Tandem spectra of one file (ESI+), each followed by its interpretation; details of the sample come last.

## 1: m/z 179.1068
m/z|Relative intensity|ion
179.107|8848|C11H15O2+ (precursor)
162.128|2367|
161.133|880|
161.097|2290|C11H13O+
151.112|727|C10H15O+
138.101|757|
138.091|721|
137.133|518|
137.097|10000|C9H13O+
136.089|1512|C9H12O+•
135.081|524|
133.102|1897|
123.117|584|C9H15+
123.081|1185|
121.102|3879|
121.066|1255|C8H9O+
120.082|1508|
119.086|1765|C9H11+
113.964|593|
109.102|1609|C8H13+
109.066|714|C7H9O+
107.086|798|C8H11+
105.071|776|C8H9+
95.086|2255|C7H11+
93.071|806|C7H9+
88.023|504|
81.071|1011|C6H9+
58.066|878|
Result: Formula only (level 4): ion C11H15O2+; adduct uncertain. RT 770 s.

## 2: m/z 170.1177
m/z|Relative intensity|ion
170.118|2050|C9H16NO2+ (precursor)
153.092|3125|C9H13O2+
152.107|1512|C9H14NO+
135.081|8599|
125.097|7119|C8H13O+
124.113|1219|C8H14N+
123.081|2627|
117.071|1586|C9H9+
113.061|2365|C6H9O2+
111.081|4744|C7H11O+
111.045|1508|C6H7O2+
109.102|1913|C8H13+
109.066|5459|C7H9O+
107.086|9556|C8H11+
97.102|3564|C7H13+
97.066|1041|C6H9O+
95.086|1247|C7H11+
93.071|10000|C7H9+
91.055|1626|C7H7+
89.072|1890|
83.087|3711|C6H11+
81.071|4702|C6H9+
79.055|6289|C6H7+
72.045|1688|C3H6NO+
69.071|1443|C5H9+
67.055|2830|C5H7+
57.035|1935|C3H5O+
55.055|3401|C4H7+
Result: Composition C9H16NO2+; not identified further. Confidence 1.00. RT 777 s.

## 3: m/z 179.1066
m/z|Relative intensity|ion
179.107|7290|C11H15O2+ (precursor)
162.128|2084|
161.133|782|
161.097|2262|C11H13O+
151.112|704|C10H15O+
138.101|522|
138.091|815|
137.097|10000|C9H13O+
136.089|1350|C9H12O+•
135.081|417|
133.102|1626|
131.975|414|
123.117|735|C9H15+
123.081|1017|
121.102|3379|
121.065|1074|C8H9O+
120.081|1196|
119.086|1372|C9H11+
113.964|488|
109.102|1433|C8H13+
109.066|652|C7H9O+
107.086|710|C8H11+
105.071|735|C8H9+
95.086|2010|C7H11+
93.071|974|C7H9+
91.055|558|C7H7+
81.071|599|C6H9+
58.066|787|
Result: Level 4: C11H15O2+. RT 791 s.

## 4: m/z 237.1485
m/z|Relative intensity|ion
237.148|4336|C14H21O3+ (precursor)
219.175|2457|
219.139|2438|C14H19O2+
179.143|2830|
179.107|10000|C11H15O2+
177.128|5005|C12H17O+
172.990|2761|
161.133|2625|C12H17+
161.096|2015|C11H13O+
159.117|4028|C12H15+
138.128|3308|
137.097|8716|C9H13O+
135.117|3281|C10H15+
133.102|2428|
125.097|2179|C8H13O+
123.081|6069|
121.102|6157|
119.086|2786|C9H11+
113.060|2024|C6H9O2+
111.081|2959|C7H11O+
109.102|4802|C8H13+
109.066|2205|C7H9O+
107.086|4360|C8H11+
97.066|2092|C6H9O+
95.086|4900|C7H11+
83.087|2472|C6H11+
81.071|2228|C6H9+
69.071|2827|C5H9+
Result: C14H21O3+; most likely C14H20O3 as [M+H]+. No structure assigned. Confidence 0.92. RT 787 s.

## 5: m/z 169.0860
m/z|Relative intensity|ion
169.087|1090|C9H13O3+ (precursor)
153.091|1190|
152.107|847|
135.081|4712|
127.076|1099|C7H11O2+
125.097|2983|C8H13O+
124.113|614|
123.117|1021|
123.081|5132|
117.071|822|
113.061|706|C6H9O2+
111.081|1667|C7H11O+
111.045|1909|C6H7O2+
110.069|688|
109.102|1512|
109.066|10000|C7H9O+
107.086|5137|C8H11+
99.081|609|C6H11O+
97.102|1697|C7H13+
95.086|1388|C7H11+
93.071|4800|C7H9+
91.055|667|C7H7+
83.087|1543|C6H11+
81.071|6021|C6H9+
79.055|3704|C6H7+
67.055|1713|C5H7+
57.035|888|C3H5O+
55.055|1238|C4H7+
Result: Composition C9H13O3+; not identified further. Confidence 0.99. RT 779 s.

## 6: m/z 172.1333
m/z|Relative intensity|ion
155.107|651|C9H15O2+
137.097|507|C9H13O+
119.086|742|C9H11+
113.061|202|
111.081|570|C7H11O+
110.105|714|
109.102|10000|C8H13+
95.087|794|C7H11+
93.071|394|
91.055|350|
89.072|371|
85.066|326|
83.087|848|C6H11+
81.071|642|C6H9+
72.045|282|
71.050|331|
69.071|295|
68.059|300|
67.055|6191|C5H7+
59.050|466|C3H7O+
57.071|340|
57.035|218|
55.055|453|C4H7+
Result: Composition C9H18NO2+; not identified further. Confidence 1.00. RT 778 s.

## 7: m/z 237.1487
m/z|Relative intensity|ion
237.148|4294|C14H21O3+ (precursor)
219.175|2551|
219.139|1931|C14H19O2+
191.001|1985|
179.143|1980|
179.107|10000|C11H15O2+
177.128|4084|C12H17O+
172.990|2822|
161.133|2211|C12H17+
161.097|2108|C11H13O+
159.118|4089|C12H15+
138.128|6387|
137.097|7710|C9H13O+
135.118|2952|C10H15+
133.102|1884|
125.097|2120|C8H13O+
123.081|7549|
121.102|7178|
119.086|2439|C9H11+
111.081|2079|C7H11O+
109.102|4897|C8H13+
109.066|2213|C7H9O+
107.086|4045|C8H11+
95.086|5156|C7H11+
93.071|2256|C7H9+
83.086|2030|C6H11+
81.071|2195|C6H9+
69.071|2639|C5H9+
Result: C14H21O3+; most likely C14H20O3 as [M+H]+. No structure assigned. Confidence 0.92. RT 773 s.

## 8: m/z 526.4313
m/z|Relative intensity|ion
327.203|3176|
177.113|1659|
137.133|438|C10H17+
137.097|526|C9H13O+
135.117|454|C10H15+
133.087|6875|
125.097|441|C8H13O+
123.117|999|C9H15+
123.081|1292|
121.102|673|
113.060|450|C6H9O2+
111.117|443|C8H15+
111.081|438|C7H11O+
109.102|1689|C8H13+
109.066|576|C7H9O+
107.086|604|C8H11+
99.045|608|C5H7O2+
97.102|578|C7H13+
97.066|1046|C6H9O+
95.086|1259|C7H11+
89.061|10000|
87.045|426|C4H7O2+
85.102|428|C6H13+
83.086|764|C6H11+
81.071|712|C6H9+
71.087|558|C5H11+
69.071|1119|C5H9+
57.071|839|C4H9+
Result: C27H60NO8+; most likely C27H56O8 as [M+NH4]+. No structure assigned. Confidence 0.90. RT 776 s.
Candidates for C27H56O8 [M+NH4]+, with the chance of each: CCCCCCCCCCCCCOCCOCCOCCOCCOCCOCCOCCO 0.16; CC(C)CCCCCCCCCCOCCOCCOCCOCCOCCOCCOCCO 0.06; other 0.78

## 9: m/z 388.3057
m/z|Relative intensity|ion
339.254|2430|C20H35O4+
325.238|2390|
307.228|6797|
293.248|9282|
289.217|5605|
279.233|2505|C18H31O2+
261.222|5967|
243.211|2795|
179.143|2150|C12H19O+
161.133|2423|C12H17+
149.133|2496|C11H17+
147.117|2661|C11H15+
137.133|2542|C10H17+
135.117|3423|C10H15+
133.102|2551|
123.117|4856|C9H15+
123.081|2939|
121.102|5034|
109.102|8037|C8H13+
107.086|2820|C8H11+
97.102|2595|C7H13+
97.066|2435|C6H9O+
95.086|10000|C7H11+
93.071|2445|C7H9+
83.087|3462|C6H11+
81.071|8169|C6H9+
69.071|3186|C5H9+
67.055|4199|C5H7+
Result: C21H42NO5+; most likely C21H38O5 as [M+NH4]+. No structure assigned. Confidence 0.98. RT 766 s.

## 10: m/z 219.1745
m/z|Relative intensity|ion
219.175|10000|C15H23O+ (precursor)
204.147|242|
203.144|2053|C14H19O+
201.165|62|
201.128|85|
177.128|155|C12H17O+
175.149|98|C13H19+
173.134|68|
163.112|68|
161.133|206|C12H17+
161.097|182|C11H13O+
159.117|260|C12H15+
149.097|86|C10H13O+
147.117|61|
145.102|107|
137.096|70|
135.117|77|
135.081|71|
133.102|198|
131.086|64|
123.081|89|
121.102|249|
119.086|177|C9H11+
107.086|131|C8H11+
105.071|82|C8H9+
95.086|79|
81.071|61|
69.071|76|
Result: Composition C15H23O+; not identified further. Confidence 1.00. RT 773 s.

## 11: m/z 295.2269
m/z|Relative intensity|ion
295.229|2791|C18H31O3+ (precursor)
263.202|4382|C17H27O2+
235.206|2177|C16H27O+
161.133|2119|C12H17+
159.118|2246|C12H15+
149.133|4307|C11H17+
137.097|4854|C9H13O+
135.118|3374|C10H15+
133.102|3247|
125.097|2321|C8H13O+
123.118|3384|C9H15+
123.081|10000|
121.102|4648|
119.086|3618|C9H11+
111.081|2394|C7H11O+
109.102|8516|C8H13+
109.066|2290|C7H9O+
107.086|4109|C8H11+
99.045|3784|C5H7O2+
97.066|3782|C6H9O+
95.087|7144|C7H11+
93.071|2632|C7H9+
83.087|3542|C6H11+
81.071|4419|C6H9+
69.071|4612|C5H9+
67.055|2524|C5H7+
57.071|2881|C4H9+
55.055|2189|C4H7+
Result: Composition C18H31O3+; not identified further. Confidence 1.00. RT 769 s.

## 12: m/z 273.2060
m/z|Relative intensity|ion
273.207|5610|C15H29O4+ (precursor)
239.129|2244|
195.175|5908|C13H23O+
193.123|1772|C12H17O2+
187.149|3687|C14H19+
177.164|10000|C13H21+
135.117|3320|C10H15+
125.097|1821|C8H13O+
121.102|7964|
119.086|1383|C9H11+
113.060|2201|C6H9O2+
111.118|2137|C8H15+
111.081|3203|C7H11O+
111.045|1985|C6H7O2+
109.102|3655|C8H13+
107.086|4114|C8H11+
101.061|1882|C5H9O2+
97.102|4290|C7H13+
97.066|3013|C6H9O+
95.086|8755|C7H11+
93.071|2207|C7H9+
83.087|3687|C6H11+
81.071|5444|C6H9+
79.055|1428|C6H7+
69.071|4741|C5H9+
67.055|2466|C5H7+
57.071|1847|C4H9+
55.055|1960|C4H7+
Result: C15H29O4+; most likely C15H28O4 as [M+H]+. No structure assigned. Class: Fatty Acyls. Confidence 0.95. RT 768 s.
Candidates for C15H28O4 [M+H]+, with the chance of each: 14-methoxy-14-oxotetradecanoic acid, COC(=O)CCCCCCCCCCCCC(=O)O 0.43; Pentadecanedioic acid, O=C(O)CCCCCCCCCCCCCC(=O)O 0.06; other 0.51

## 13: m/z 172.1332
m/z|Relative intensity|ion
155.107|632|C9H15O2+
137.096|428|C9H13O+
119.086|710|C9H11+
113.060|268|
111.081|593|C7H11O+
110.105|671|
109.102|10000|C8H13+
95.086|732|C7H11+
93.071|359|
91.055|311|
89.072|373|
85.066|309|
83.087|852|C6H11+
81.071|643|C6H9+
72.045|270|
71.050|356|
69.071|247|
68.059|303|
67.055|6060|C5H7+
59.050|525|C3H7O+
57.071|410|C4H9+
57.035|210|
55.055|488|C4H7+
Result: Composition C9H18NO2+; not identified further. Confidence 1.00. RT 789 s.

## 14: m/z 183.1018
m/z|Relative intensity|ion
183.102|670|C10H15O3+ (precursor)
166.986|1114|
165.092|648|C10H13O2+
159.970|440|
141.984|1132|
139.988|414|
137.097|2006|C9H13O+
131.975|1333|
125.097|884|C8H13O+
125.060|977|C7H9O2+
124.084|1196|
123.117|1277|
123.081|10000|
121.102|627|
119.086|1019|C9H11+
118.968|2312|
113.964|1777|
113.060|1194|C6H9O2+
109.102|1185|C8H13+
109.066|715|C7H9O+
107.086|595|C8H11+
97.066|432|C6H9O+
95.086|3823|C7H11+
83.086|582|C6H11+
81.071|1012|C6H9+
71.050|444|C4H7O+
69.071|425|C5H9+
67.055|637|C5H7+
Result: C10H15O3+; most likely C10H14O3 as [M+H]+. No structure assigned. Confidence 0.83. RT 786 s.

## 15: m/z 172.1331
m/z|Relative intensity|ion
155.107|665|C9H15O2+
137.097|519|C9H13O+
119.086|666|C9H11+
113.060|277|
111.081|608|C7H11O+
110.105|795|
109.102|10000|C8H13+
95.086|781|C7H11+
93.071|397|
91.055|315|
89.072|335|
85.066|346|
83.087|865|C6H11+
81.071|670|C6H9+
72.045|302|
71.050|359|
69.071|299|
68.059|277|
67.055|6201|C5H7+
59.050|493|C3H7O+
57.071|477|C4H9+
57.035|242|
55.055|476|C4H7+
Result: Composition C9H18NO2+; not identified further. Confidence 1.00. RT 767 s.

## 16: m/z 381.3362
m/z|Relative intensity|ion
363.327|3577|
195.123|3635|
151.149|3037|C11H19+
149.133|1934|C11H17+
137.133|2172|C10H17+
137.096|3462|C9H13O+
135.117|2205|C10H15+
133.087|1953|
123.117|5220|C9H15+
123.081|3975|
121.102|3914|
113.061|2083|C6H9O2+
111.118|2400|C8H15+
111.081|2615|C7H11O+
109.102|10000|C8H13+
107.086|2847|C8H11+
101.061|1825|C5H9O2+
99.045|1886|C5H7O2+
97.102|3013|C7H13+
97.066|3733|C6H9O+
95.086|6538|C7H11+
93.071|1814|C7H9+
89.061|5723|
83.087|4465|C6H11+
81.071|3606|C6H9+
69.071|6108|C5H9+
67.055|1849|C5H7+
57.071|2418|C4H9+
Result: Composition C24H45O3+; not identified further. Confidence 0.94. RT 769 s.

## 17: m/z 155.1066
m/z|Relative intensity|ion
155.107|728|C9H15O2+ (precursor)
137.097|1594|C9H13O+
123.081|630|
119.086|320|
113.097|746|C7H13O+
113.060|535|C6H9O2+
111.081|1238|C7H11O+
110.105|361|
109.102|4255|C8H13+
109.066|1244|C7H9O+
107.086|443|C8H11+
99.045|344|
97.066|1570|C6H9O+
95.086|4021|C7H11+
95.050|764|C6H7O+
93.071|437|C7H9+
91.055|492|C7H7+
85.066|435|C5H9O+
83.087|934|C6H11+
81.071|2238|C6H9+
79.055|338|
71.050|567|C4H7O+
69.071|616|C5H9+
68.059|443|
67.055|10000|C5H7+
59.050|531|C3H7O+
57.035|549|C3H5O+
55.055|1750|C4H7+
Result: C9H15O2+; most likely C9H14O2 as [M+H]+. No structure assigned. Confidence 0.81. RT 781 s.
Candidates for C9H14O2 [M+H]+, with the chance of each: 5-pent-1-enyloxolan-2-one, CCCC=CC1CCC(=O)O1 0.11; other 0.89

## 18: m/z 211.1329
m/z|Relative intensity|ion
193.123|2917|C12H17O2+
175.113|1927|C12H15O+
153.092|2261|C9H13O2+
153.055|1738|C8H9O3+
151.112|10000|C10H15O+
151.076|1760|C9H11O2+
147.117|3074|C11H15+
137.097|1913|C9H13O+
135.081|1841|
133.102|2820|
125.097|1813|C8H13O+
123.117|3450|C9H15+
123.081|5088|
119.086|2622|C9H11+
113.060|1819|C6H9O2+
111.081|3093|C7H11O+
109.102|4502|C8H13+
109.066|4724|C7H9O+
107.086|3901|C8H11+
98.985|2329|
97.066|1844|C6H9O+
95.087|3196|C7H11+
93.071|2312|C7H9+
85.030|2153|C4H5O2+
83.087|1855|C6H11+
83.050|1985|C5H7O+
81.071|2729|C6H9+
69.071|2542|C5H9+
Result: C12H19O3+; most likely C12H18O3 as [M+H]+. No structure assigned. Confidence 0.86. RT 771 s.

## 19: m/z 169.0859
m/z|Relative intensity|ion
169.087|1032|C9H13O3+ (precursor)
153.091|1377|
152.107|975|
135.081|4756|
127.076|1043|C7H11O2+
125.097|3135|C8H13O+
124.113|723|
123.117|1166|
123.081|5640|
117.070|734|
113.061|884|C6H9O2+
111.081|1678|C7H11O+
111.045|2069|C6H7O2+
109.102|1625|
109.066|10000|C7H9O+
107.086|5146|C8H11+
99.081|745|C6H11O+
97.102|1803|C7H13+
95.086|1493|C7H11+
93.071|4731|C7H9+
91.055|967|C7H7+
83.087|1510|C6H11+
81.071|6123|C6H9+
79.055|3750|C6H7+
69.071|629|C5H9+
67.055|1682|C5H7+
57.035|1052|C3H5O+
55.055|1248|C4H7+
Result: Composition C9H13O3+; not identified further. Confidence 0.99. RT 792 s.

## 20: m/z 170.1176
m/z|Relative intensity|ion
170.118|2245|C9H16NO2+ (precursor)
153.092|3020|C9H13O2+
152.107|1581|C9H14NO+
135.081|9155|
125.097|6841|C8H13O+
124.113|1378|C8H14N+
123.081|2617|
117.070|1405|C9H9+
113.060|2166|C6H9O2+
111.081|4810|C7H11O+
111.045|1461|C6H7O2+
110.097|994|C7H12N+
109.102|1953|C8H13+
109.066|5806|C7H9O+
107.086|9941|C8H11+
97.102|3643|C7H13+
95.086|1227|C7H11+
93.071|10000|C7H9+
91.055|1466|C7H7+
89.072|1493|
83.087|3857|C6H11+
81.071|4771|C6H9+
79.055|6714|C6H7+
72.045|1555|C3H6NO+
69.071|1389|C5H9+
67.055|2825|C5H7+
57.035|2150|C3H5O+
55.055|3479|C4H7+
Result: Composition C9H16NO2+; not identified further. Confidence 1.00. RT 766 s.

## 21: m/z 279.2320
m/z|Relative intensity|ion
279.233|7446|C18H31O2+ (precursor)
247.170|2820|
163.112|3567|C11H15O+
162.128|2637|
159.117|2837|
149.133|2629|C11H17+
149.024|9731|
139.076|2778|C8H11O2+
137.097|5259|C9H13O+
135.117|2715|C10H15+
133.102|2764|
125.097|3057|C8H13O+
123.118|4980|C9H15+
123.081|9204|
121.102|5537|
119.086|3972|C9H11+
111.081|3083|C7H11O+
109.102|10000|C8H13+
109.066|3110|C7H9O+
107.086|5688|C8H11+
97.066|4099|C6H9O+
95.086|8447|C7H11+
93.071|2551|C7H9+
83.087|4546|C6H11+
81.071|5566|C6H9+
69.071|6636|C5H9+
67.055|3306|C5H7+
57.071|4688|C4H9+
Result: Composition C18H31O2+; not identified further. Confidence 1.00. RT 777 s.
Candidates for C18H30O2 [M+H]+, with the chance of each: 3,7,10,11-tetramethyldodeca-2,6,10-trienyl acetate, CC(=O)OCC=C(C)CCC=C(C)CCC(C)=C(C)C 0.04; propan-2-yl 3,7,11-trimethyldodeca-2,4,10-trienoate, CC(C)=CCCC(C)CC=CC(C)=CC(=O)OC(C)C 0.04; propyl 3,7,11-trimethyldodeca-2,4,10-trienoate, CCCOC(=O)C=C(C)C=CCC(C)CCC=C(C)C 0.04; other 0.88

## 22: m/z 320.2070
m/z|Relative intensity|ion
289.217|1647|
139.076|1755|C8H11O2+
137.096|2216|C9H13O+
127.076|3569|C7H11O2+
125.097|1841|C8H13O+
125.060|2499|C7H9O2+
123.117|2449|C9H15+
123.081|6167|
121.102|3914|
119.086|2346|C9H11+
115.076|2347|C6H11O2+
113.061|10000|C6H9O2+
111.081|2318|C7H11O+
111.045|1862|C6H7O2+
109.102|5674|C8H13+
109.066|3091|C7H9O+
107.086|3643|C8H11+
101.061|3328|C5H9O2+
99.081|4358|C6H11O+
99.045|3750|C5H7O2+
97.066|9082|C6H9O+
95.086|4832|C7H11+
93.071|1664|C7H9+
85.066|2089|C5H9O+
83.087|1862|C6H11+
81.071|3032|C6H9+
69.071|3179|C5H9+
67.055|1693|C5H7+
Result: C15H30NO6+; most likely C15H26O6 as [M+NH4]+. No structure assigned. Confidence 0.93. RT 779 s.
Candidates for C15H26O6 [M+NH4]+, with the chance of each: CC1(C)OCC(C2OC(C)(C)OC2C2COC(C)(C)O2)O1 0.21; other 0.79

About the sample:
Source given for the study: environmental samples
Study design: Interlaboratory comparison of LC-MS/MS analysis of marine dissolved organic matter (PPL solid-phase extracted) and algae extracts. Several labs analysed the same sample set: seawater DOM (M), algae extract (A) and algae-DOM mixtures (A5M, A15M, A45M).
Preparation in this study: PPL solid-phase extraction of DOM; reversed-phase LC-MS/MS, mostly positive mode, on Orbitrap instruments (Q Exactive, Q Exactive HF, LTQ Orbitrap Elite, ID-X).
Run details: extract: PPL solid-phase extraction; method: laboratory 12; material: algae extract 5% in marine DOM
Dataset: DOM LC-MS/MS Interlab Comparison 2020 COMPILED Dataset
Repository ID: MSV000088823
